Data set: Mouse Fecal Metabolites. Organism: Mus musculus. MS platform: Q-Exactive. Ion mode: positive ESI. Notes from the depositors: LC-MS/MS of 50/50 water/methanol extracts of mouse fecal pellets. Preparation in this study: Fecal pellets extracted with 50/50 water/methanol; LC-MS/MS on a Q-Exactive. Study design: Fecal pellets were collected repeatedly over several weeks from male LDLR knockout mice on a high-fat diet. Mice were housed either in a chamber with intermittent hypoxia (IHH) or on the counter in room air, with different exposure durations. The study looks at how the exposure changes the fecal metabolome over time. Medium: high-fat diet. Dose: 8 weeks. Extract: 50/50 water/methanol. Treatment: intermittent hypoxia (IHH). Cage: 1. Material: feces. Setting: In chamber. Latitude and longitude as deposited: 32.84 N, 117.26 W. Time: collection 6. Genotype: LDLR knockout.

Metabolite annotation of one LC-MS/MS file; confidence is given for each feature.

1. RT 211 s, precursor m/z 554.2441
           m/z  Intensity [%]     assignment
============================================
       70.0660              5       C4H8N+
       72.0814              4      C4H10N+
       86.0975              5      C5H12N+
       95.0860              3       C7H11+
      107.0871              5
      109.1022              2       C8H13+
      119.0867              4
      120.0810             10
      121.1024              2
      126.0237             18
      133.1026              2
      137.0611              2
      139.0776              2
      145.1027              2
      148.0041              9
      159.1191              5
      199.1512              2
      209.1353              2
      227.1458              2
      319.2460              4
      337.2578              6
      462.2780              6 C26H33FN7+ loss of CHO3P
      500.2249              5 C25H32FN5O3P+ loss of C2H2N2
      518.2332              6
      519.2392              4
      536.2358             14
      537.2507              5
      554.2452            100    precursor
What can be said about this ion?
Formula only (level 4): C27H33FN7O3P, [M+H]+.

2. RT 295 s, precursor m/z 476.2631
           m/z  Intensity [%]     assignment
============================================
       69.0339              5       C4H5O+
       81.0707              5
       95.0865              5
      107.0856              8       C8H11+
      109.1012              5
      119.0856            100       C9H11+
      120.0890             10
      121.1014              3
      126.0221              4
      129.0549              4      C6H9O3+
      135.0806             30      C9H11O+
      149.0961             10     C10H13O+
      165.0910             23
      179.0732              6
      205.1223              4
Which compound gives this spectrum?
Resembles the [M+NH4]+ spectrum of Eplerenone (COC(=O)C1C=C2CC(=O)CCC2(C)C23OC2CC2(C)C(CCC24CCC(=O)O4)C13, m/z 432.2381); the precursor differs by +C2H4O. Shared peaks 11, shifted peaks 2. That gives C26H34O7 ([M+NH4]+). The formula is firmer than the structure.

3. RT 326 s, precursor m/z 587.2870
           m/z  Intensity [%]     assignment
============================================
      122.0602              5      C7H8NO+
      180.1020             61   C10H14NO2+
      181.1054              5
      297.1230              4  C17H17N2O3+
      299.1382            100  C17H19N2O3+
      300.1415             18
      301.1537             53  C17H21N2O3+
      302.1568              5
      303.1691              6  C17H23N2O3+
      464.2179              8  C26H30N3O5+
      465.2237              3
Which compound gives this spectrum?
Ion C33H39N4O6+, likely [M+H]+ of C33H38N4O6; structure open. Class: Tetrapyrroles and derivatives.
Structure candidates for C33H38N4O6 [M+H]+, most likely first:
  C=CC1=C(C)C(=Cc2[nH]c(Cc3[nH]c(CC4NC(=O)C(C)=C4C=C)c(C)c3CCC(=O)O)c(CCC(=O)O)c2C)NC1=O: 0.44
  other: 0.56

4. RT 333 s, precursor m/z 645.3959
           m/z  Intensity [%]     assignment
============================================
       57.0707              3
       59.0500             14       C3H7O+
       81.0705              3
       85.1021              4
       89.0602             11
       95.0859              3
      133.1033              3
      165.0930              5
      180.1036              3
      199.0247             12      C8H7O6+
      242.2861              5
      315.1986              5
      436.8155              3
      469.3661            100  C29H50NaO3+
      470.3706             35
Best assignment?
Ion C35H58NaO9+, likely [M+Na]+ of C35H58O9; structure open.

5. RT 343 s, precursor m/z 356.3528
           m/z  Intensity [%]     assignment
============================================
       55.0551              7        C4H7+
       57.0703             15        C4H9+
       67.0546              6        C5H7+
       69.0702             15        C5H9+
       71.0864             11       C5H11+
       72.0810            100      C4H10N+
       81.0700             23        C6H9+
       83.0856             20       C6H11+
       93.0709              8        C7H9+
       95.0855             27       C7H11+
       97.1012             17       C7H13+
      107.0856             11       C8H11+
      109.1012             18       C8H13+
      111.1181              7
      118.0863             74    C5H12NO2+
      121.1028             15
      123.1184              7
      133.1031              6
      135.1169             18      C10H15+
      149.1326             14      C11H17+
      161.1347              9
      163.1481              8      C12H19+
      175.1479              6      C13H19+
      215.1794             11
      310.3090              7
      321.3201              7
      338.3413             20 C22H44NO+ loss of H2O
      339.3442              7
Best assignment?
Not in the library, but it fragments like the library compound (CCCCCCCCCCCCCCCCCC(=O)NC(C(=O)O)C(C)C) offset by -27.9949 = -CO. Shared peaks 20, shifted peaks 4. That gives C22H45NO2 ([M+H]+). The link is tentative.

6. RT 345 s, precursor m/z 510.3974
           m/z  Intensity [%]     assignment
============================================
       57.0342              4
       57.0703             36        C4H9+
       59.0500             10       C3H7O+
       71.0858             35       C5H11+
       73.0286             75      C3H5O2+
       85.0765              4
       85.1013             25       C6H13+
       87.0441             22      C4H7O2+
       89.0597            100      C4H9O2+
       99.1174              4
      104.1081             13
      110.0724              4
      133.0860             62     C6H13O3+
      134.0909              3
      165.0933             13
      166.0963              4
      177.1121             18     C8H17O4+
      184.0762              9
      205.1092              3
      283.1744             41    C12H27O7+
      284.1811              6
      428.3698              3
      447.3503              6
      465.3853              4
What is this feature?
Ion C26H56NO8+, likely [M+NH4]+ of C26H52O8; structure open. Class: Carboxylic acids and derivatives.
Structure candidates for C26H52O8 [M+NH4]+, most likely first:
  CCCCCCCCCCCCCOCCOCCOCCOCCOCCOCCOC=O (in silico): 0.05
  CCCCCCCCCCCCCC(=O)OCCOCCOCCOCCOCCOCCO: 0.05
  other: 0.90
